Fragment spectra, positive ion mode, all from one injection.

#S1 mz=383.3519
67.055 / 140 C5H7+, 81.070 / 36, 95.086 / 30, 109.101 / 999 C8H13+, 110.104 / 38, 116.070 / 38, 127.112 / 32, 275.845 / 33, 325.310 / 133 C21H41O2+, 344.765 / 33
Annotation: Ion formula C24H47O3+; adduct and structure open. (p = 1.00). Elutes at 8.5 min.

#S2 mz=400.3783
57.070 / 35, 311.294 / 999 C20H39O2+, 312.298 / 122, 400.379 / 320 C24H50NO3+ (precursor)
Annotation: Likely formula C24H50NO3 ([M]+, ion C24H50NO3+). (p = 0.83). Elutes at 7.6 min.
Possible structures for C24H50NO3 [M]+ (probability): 2-hydroxyethyl-dimethyl-(2-octadecanoyloxyethyl)azanium, CCCCCCCCCCCCCCCCCC(=O)OCC[N+](C)(C)CCO 0.49 | other 0.51

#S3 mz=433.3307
59.061 / 158, 81.070 / 244 C6H9+, 90.977 / 81, 93.070 / 145 C7H9+, 95.086 / 284 C7H11+, 97.065 / 999 C6H9O+, 105.070 / 594 C8H9+, 107.086 / 84 C8H11+, 109.065 / 157 C7H9O+, 109.101 / 301 C8H13+, 119.086 / 86 C9H11+, 121.065 / 312 C8H9O+, 121.101 / 86 C9H13+, 133.102 / 130 C10H13+, 149.096 / 140 C10H13O+, 159.117 / 147 C12H15+, 161.133 / 76 C12H17+, 177.128 / 444 C12H17O+, 379.300 / 256 C27H39O+, 397.310 / 659 C27H41O2+, 415.321 / 211 C27H43O3+, 433.330 / 511 C27H45O4+ (precursor)
Annotation: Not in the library, but it fragments like Oxprenoate (CCCC1C=C2CC(=O)CCC2(C)C2CCC3(C)C(CCC3(O)CCC(=O)O)C12) offset by +30.0470 = +C2H6. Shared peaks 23, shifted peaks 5. Ion C27H45O4+, neutral C27H44O4. Treat the relationship as a lead only. Elutes at 5.3 min.

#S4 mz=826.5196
71.073 / 33, 81.070 / 37, 86.096 / 742 C5H12N+, 146.982 / 421 C2H5NaO4P+, 184.073 / 999, 643.455 / 512, 644.468 / 75, 767.445 / 99 C39H69NaO11P+
Annotation: Ion formula C42H78NNaO11P+; adduct and structure open. Likely class: Glycerophospholipids. (p = 0.93). Elutes at 8.4 min.

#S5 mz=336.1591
107.049 / 999 C7H7O+, 124.076 / 327 C7H10NO+, 230.118 / 419 C14H16NO2+, 231.121 / 32, 336.159 / 135 C21H22NO3+ (precursor)
Annotation: Ion formula C21H22NO3+; adduct and structure open. (p = 1.00). Elutes at 3.6 min.

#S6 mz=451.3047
67.055 / 560 C5H7+, 69.034 / 320 C4H5O+, 69.070 / 145 C5H9+, 79.054 / 252 C6H7+, 81.034 / 254 C5H5O+, 81.070 / 732 C6H9+, 83.086 / 254 C6H11+, 85.029 / 999 C4H5O2+, 91.054 / 253 C7H7+, 93.070 / 571 C7H9+, 95.086 / 619 C7H11+, 97.028 / 262 C5H5O2+, 97.101 / 136 C7H13+, 105.070 / 296 C8H9+, 107.086 / 348 C8H11+, 109.101 / 309 C8H13+, 119.086 / 252 C9H11+, 121.101 / 282 C9H13+, 131.085 / 283 C10H11+, 133.101 / 151 C10H13+, 145.101 / 279 C11H13+, 147.117 / 273 C11H15+
Annotation: Best ion formula, uncertain: C26H43O6+. (p = 0.80). Elutes at 6.9 min.

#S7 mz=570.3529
86.096 / 153 C5H12N+, 104.107 / 999 C5H14NO+, 146.982 / 165 C2H5NaO4P+, 511.279 / 302 C25H45NaO7P+, 512.282 / 38, 570.354 / 84 C28H54NNaO7P+ (precursor)
Annotation: Ion formula C28H54NNaO7P+; adduct and structure open. (p = 0.98). Elutes at 6.7 min.

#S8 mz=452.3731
60.081 / 141 C3H10N+, 69.070 / 81 C5H9+, 83.086 / 64 C6H11+, 85.028 / 999 C4H5O2+, 95.086 / 49 C7H11+, 97.101 / 48 C7H13+, 144.102 / 34, 155.010 / 52, 452.373 / 508 C27H50NO4+ (precursor)
Annotation: acylcarnitine; CAR 20:2; C27H49NO4; [M+H]+. Elutes at 7.1 min.

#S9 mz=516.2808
51.038 / 52, 69.010 / 59, 115.075 / 77 C6H11O2+, 123.044 / 911 C7H7O2+, 218.843 / 76, 225.868 / 59, 277.219 / 62, 305.210 / 999 C19H29O3+, 306.215 / 65, 323.222 / 591 C19H31O4+, 329.212 / 74, 381.209 / 78, 407.112 / 82, 461.104 / 74, 466.763 / 70
Annotation: Likely formula C25H38O10 ([M+NH4]+, ion C25H42NO10+). (p = 0.94). Elutes at 4.9 min.

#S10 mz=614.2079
85.029 / 46 C4H5O2+, 121.065 / 99 C8H9O+, 137.060 / 31, 149.060 / 630 C9H9O2+, 165.055 / 150 C9H9O3+, 241.086 / 31, 259.096 / 999 C15H15O4+, 260.099 / 100
Annotation: Likely formula C27H32O15 ([M+NH4]+, ion C27H36NO15+). Likely class: Stilbenes. (p = 0.99). Elutes at 3.1 min.
